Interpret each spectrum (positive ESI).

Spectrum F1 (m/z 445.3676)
83.086:5[C6H11+] 95.086:6[C7H11+] 97.102:7[C7H13+] 109.102:6[C8H13+] 123.117:5[C9H15+] 149.096:91[C10H13O+] 151.076:7[C9H11O2+] 163.112:5[C11H15O+] 165.091:100[C10H13O2+] 177.092:6[C11H13O2+] 191.107:10[C12H15O2+] 203.107:7[C13H15O2+] 205.123:8[C13H17O2+] 427.361:12
Interpretation: Composition C29H49O3+; not identified further. It comes off at 459 s.

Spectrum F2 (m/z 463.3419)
81.070:6[C6H9+] 95.086:5[C7H11+] 109.102:4[C8H13+] 151.075:100[C9H11O2+] 165.091:29[C10H13O2+] 166.095:8 167.070:6[C9H11O3+] 175.112:4[C12H15O+] 177.090:5[C11H13O2+] 191.107:22[C12H15O2+] 205.123:13[C13H17O2+] 427.318:9 445.333:9[C28H45O4+ loss of H2O]
Interpretation: Composition C28H47O5+; not identified further. Likely class: Prenol lipids. It comes off at 417 s.

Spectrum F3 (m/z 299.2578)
79.055:16[C6H7+] 81.071:100[C6H9+] 83.086:64[C6H11+] 95.086:63[C7H11+] 97.102:71[C7H13+] 107.086:34[C8H11+] 109.102:45[C8H13+] 111.117:30[C8H15+] 119.086:16[C9H11+] 121.101:19 123.117:56[C9H15+] 133.101:28[C10H13+] 135.117:13 141.127:75[C9H17O+] 147.117:22[C11H15+] 149.133:15[C11H17+] 161.133:17[C12H17+] 245.227:47[C18H29+ loss of 3 H2O] 253.253:27[C17H33O+ loss of CH2O2] 263.237:40[C18H31O+ loss of 2 H2O] 281.248:17[C18H33O2+ loss of H2O] 299.258:56[C18H35O3+ (precursor)]
Interpretation: Composition C18H35O3+; not identified further. It comes off at 460 s.

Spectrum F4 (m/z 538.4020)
81.071:6[C6H9+] 95.086:8[C7H11+] 109.101:7[C8H13+] 133.102:4[C10H13+] 135.117:9 142.027:100[C2H9NO4P+] 147.117:10[C11H15+] 161.133:9[C12H17+] 175.148:4[C13H19+] 397.384:23[C29H49+]
Interpretation: [M+H]+ of C31H56NO4P; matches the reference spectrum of CCC(CCC(C)C1CCC2C3CC=C4CC(OP(=O)(O)OCCN)CCC4(C)C3CCC12C)C(C)C. It comes off at 437 s.

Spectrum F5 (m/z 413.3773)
149.096:70[C10H13O+] 175.112:15[C12H15O+] 189.128:100[C13H17O+] 203.143:9[C14H19O+] 413.380:10[C29H49O+ (precursor)]
Interpretation: Composition C29H49O+; not identified further. It comes off at 449 s.

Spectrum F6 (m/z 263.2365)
79.055:11[C6H7+] 81.071:30[C6H9+] 83.086:8[C6H11+] 93.070:7[C7H9+] 95.086:35[C7H11+] 97.102:6[C7H13+] 105.071:7[C8H9+] 107.086:14[C8H11+] 109.102:18[C8H13+] 119.086:12[C9H11+] 121.101:16 123.117:15[C9H15+] 133.102:18[C10H13+] 135.117:11 137.060:8 137.133:8[C10H17+] 147.117:14[C11H15+] 149.133:6[C11H17+] 161.133:12[C12H17+] 163.149:5[C12H19+] 245.226:42[C18H29+ loss of H2O] 263.237:100[C18H31O+ (precursor)]
Interpretation: Composition C18H31O+; not identified further. Likely class: Fatty Acyls. It comes off at 460 s.

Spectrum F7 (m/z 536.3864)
81.071:11[C6H9+] 83.086:42[C6H11+] 97.101:5[C7H13+] 104.107:8[C5H14NO+] 142.027:100[C2H9NO4P+] 255.211:6[C19H27+] 395.367:7[C29H47+]
Interpretation: C31H55NO4P+; most likely C31H54NO4P as [M+H]+. No structure assigned. It comes off at 425 s.
Possible structures for C31H54NO4P [M+H]+ (probability): 22% CCC(C=CC(C)C1CCC2C3CC=C4CC(OP(=O)(O)OCCN)CCC4(C)C3CCC12C)C(C)C (in silico); 78% something else

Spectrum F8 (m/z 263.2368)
79.055:7[C6H7+] 81.071:39[C6H9+] 83.086:6[C6H11+] 91.055:7[C7H7+] 93.070:14[C7H9+] 95.086:43[C7H11+] 105.070:8[C8H9+] 107.086:10[C8H11+] 109.102:31[C8H13+] 119.086:10[C9H11+] 121.102:16 123.117:18[C9H15+] 133.101:18[C10H13+] 135.117:11 147.117:12[C11H15+] 149.133:11[C11H17+] 161.133:15[C12H17+] 163.148:12[C12H19+] 165.164:7[C12H21+ loss of C6H10O] 175.148:9[C13H19+ loss of C5H12O] 245.227:58[C18H29+ loss of H2O] 263.237:100[C18H31O+ (precursor)]
Interpretation: Composition C18H31O+; not identified further. May be an in-source fragment. It comes off at 432 s.

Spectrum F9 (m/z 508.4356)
149.096:5[C10H13O+] 163.076:11[C10H11O2+] 163.112:5[C11H15O+] 165.091:100[C10H13O2+] 205.123:7[C13H17O2+] 427.357:19[C29H47O2+ loss of C2H11NO2] 445.368:32[C29H49O3+ loss of C2H9NO]
Interpretation: Composition C31H58NO4+; not identified further. It comes off at 462 s.

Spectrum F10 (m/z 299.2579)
81.071:100[C6H9+] 83.086:71[C6H11+] 95.086:69[C7H11+] 97.102:78[C7H13+] 107.086:31[C8H11+] 109.102:56[C8H13+] 111.117:41[C8H15+] 119.086:19[C9H11+] 121.102:22 123.117:59[C9H15+] 133.101:27[C10H13+] 141.127:90[C9H17O+] 147.117:24[C11H15+] 149.133:15[C11H17+] 161.132:21[C12H17+] 163.148:17[C12H19+] 179.143:18 245.226:59[C18H29+ loss of 3 H2O] 253.253:31[C17H33O+ loss of CH2O2] 263.237:48[C18H31O+ loss of 2 H2O] 281.248:22[C18H33O2+ loss of H2O] 299.258:65[C18H35O3+ (precursor)]
Interpretation: Composition C18H35O3+; not identified further. It comes off at 417 s.

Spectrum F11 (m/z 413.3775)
149.096:100[C10H13O+] 175.112:12[C12H15O+] 189.128:87[C13H17O+] 203.143:8[C14H19O+] 413.378:8[C29H49O+ (precursor)]
Interpretation: Composition C29H49O+; not identified further. Likely class: Prenol lipids. It comes off at 444 s.

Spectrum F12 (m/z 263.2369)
79.055:10[C6H7+] 81.071:46[C6H9+] 83.086:10[C6H11+] 91.055:6[C7H7+] 93.071:14[C7H9+] 95.086:49[C7H11+] 97.101:9[C7H13+] 107.086:9[C8H11+] 109.102:30[C8H13+] 119.086:8[C9H11+] 121.102:22 123.117:19[C9H15+] 133.101:16[C10H13+] 135.117:17 137.132:7[C10H17+] 147.117:10[C11H15+] 149.133:16[C11H17+] 161.132:12[C12H17+] 163.148:14[C12H19+] 175.148:7[C13H19+ loss of C5H12O] 245.226:34[C18H29+ loss of H2O] 263.237:100[C18H31O+ (precursor)]
Interpretation: Composition C18H31O+; not identified further. Likely class: Fatty Acyls. It comes off at 424 s.

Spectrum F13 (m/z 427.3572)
81.071:25[C6H9+] 93.071:13[C7H9+] 95.086:45[C7H11+] 107.086:16[C8H11+] 109.102:29[C8H13+] 119.086:13[C9H11+] 121.101:19 135.081:15[C9H11O+] 135.117:29 147.117:24[C11H15+] 149.096:20[C10H13O+] 149.132:19[C11H17+] 161.132:28[C12H17+] 163.149:12[C12H19+] 165.091:45[C10H13O2+] 175.149:15[C13H19+] 189.164:19[C14H21+] 203.180:15[C15H23+] 215.180:22[C16H23+] 243.212:12[C18H27+] 257.227:14[C19H29+] 427.358:100[C29H47O2+ (precursor)]
Interpretation: Composition C29H47O2+; not identified further. It comes off at 421 s.

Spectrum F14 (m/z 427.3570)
81.071:6[C6H9+] 95.086:8[C7H11+] 109.102:5[C8H13+] 149.096:39[C10H13O+] 151.075:9[C9H11O2+] 165.091:100[C10H13O2+] 175.112:9[C12H15O+] 189.128:62[C13H17O+] 191.108:5[C12H15O2+] 203.144:9[C14H19O+] 205.123:6[C13H17O2+] 427.360:27[C29H47O2+ (precursor)]
Interpretation: Best ion formula, uncertain: C29H47O2+. It comes off at 435 s.

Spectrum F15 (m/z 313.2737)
81.071:91[C6H9+] 83.086:87[C6H11+] 93.070:31[C7H9+] 95.086:97[C7H11+] 97.065:19[C6H9O+] 97.102:100[C7H13+] 105.070:18[C8H9+] 107.086:39[C8H11+] 109.102:66[C8H13+] 111.117:37[C8H15+] 119.086:26[C9H11+] 121.102:53 123.117:33[C9H15+] 133.101:35[C10H13+] 135.117:47 147.117:31[C11H15+] 149.133:43[C11H17+] 161.133:28[C12H17+] 163.148:30[C12H19+] 175.148:23 245.226:45[C18H29+ loss of CH8O3] 263.237:54[C18H31O+ loss of CH6O2]
Interpretation: Composition C19H37O3+; not identified further. It comes off at 423 s.

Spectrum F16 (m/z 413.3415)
81.070:7[C6H9+] 95.086:8[C7H11+] 109.102:6[C8H13+] 123.117:5[C9H15+] 151.076:100[C9H11O2+] 165.091:24[C10H13O2+] 175.112:6[C12H15O+] 177.091:11[C11H13O2+] 189.128:6[C13H17O+] 191.107:40[C12H15O2+] 205.122:17[C13H17O2+] 413.340:20[C28H45O2+ (precursor)]
Interpretation: Composition C28H45O2+; not identified further. It comes off at 428 s.

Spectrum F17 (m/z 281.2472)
79.055:29[C6H7+] 81.071:100[C6H9+] 83.086:34[C6H11+] 85.066:12[C5H9O+] 91.055:16[C7H7+] 93.071:12[C7H9+] 95.086:59[C7H11+] 97.102:46[C7H13+] 105.071:16[C8H9+] 107.086:54[C8H11+] 109.102:34[C8H13+] 119.086:18[C9H11+] 121.102:20 123.117:52[C9H15+] 133.102:30[C10H13+] 135.117:14 141.127:59[C9H17O+] 147.118:22[C11H15+] 161.133:14 245.226:40[C18H29+ loss of 2 H2O] 263.236:27 281.248:44[C18H33O2+ (precursor)]
Interpretation: Composition C18H33O2+; not identified further. It comes off at 460 s.

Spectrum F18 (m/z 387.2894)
95.086:4[C7H11+] 135.081:4[C9H11O+] 151.075:26[C9H11O2+] 161.096:6[C11H13O+] 175.112:25[C12H15O+] 177.091:25[C11H13O2+] 189.128:13[C13H17O+] 191.107:100[C12H15O2+] 205.122:25[C13H17O2+] 369.279:10[C25H37O2+ loss of H2O] 387.290:24[C25H39O3+ (precursor)]
Interpretation: Best ion formula, uncertain: C25H39O3+. It comes off at 424 s.

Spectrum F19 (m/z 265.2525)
79.055:11[C6H7+] 81.071:51[C6H9+] 83.086:27[C6H11+] 93.070:12[C7H9+] 95.086:46[C7H11+] 97.065:9[C6H9O+] 97.102:37[C7H13+] 107.086:15[C8H11+] 109.102:28[C8H13+] 111.081:7[C7H11O+] 111.117:12[C8H15+] 121.102:41 123.117:15[C9H15+] 135.117:40 137.133:13[C10H17+] 149.133:27[C11H17+] 151.149:7[C11H19+] 163.149:16[C12H19+] 191.180:9[C14H23+ loss of C4H10O] 233.191:9 247.242:64[C18H31+ loss of H2O] 265.253:100[C18H33O+ (precursor)]
Interpretation: Composition C18H33O+; not identified further. It comes off at 455 s.

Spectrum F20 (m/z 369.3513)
81.071:34[C6H9+] 83.086:15[C6H11+] 93.070:11[C7H9+] 95.086:43[C7H11+] 97.102:17[C7H13+] 107.086:22[C8H11+] 109.102:36[C8H13+] 111.117:11[C8H15+] 121.101:24 123.117:16[C9H15+] 133.101:15[C10H13+] 135.117:28 147.117:15[C11H15+] 149.132:25[C11H17+] 161.132:24[C12H17+] 163.149:17[C12H19+] 175.148:18[C13H19+] 189.164:36[C14H21+] 203.180:20[C15H23+] 215.179:13[C16H23+] 229.195:14[C17H25+] 369.352:100[C27H45+ (precursor)]
Interpretation: Composition C27H45+; not identified further. It comes off at 453 s.

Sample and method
Source: Mus musculus
MS platform: Q Exactive
Diet phase: returned to normal diet
Extract: methanol-water (4:1)
Treatment: iron-deficient diet
Time: day 12
Method: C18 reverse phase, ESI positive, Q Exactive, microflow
Health: healthy
Material: feces
Data set: 09182020 Mouse diet study microflow
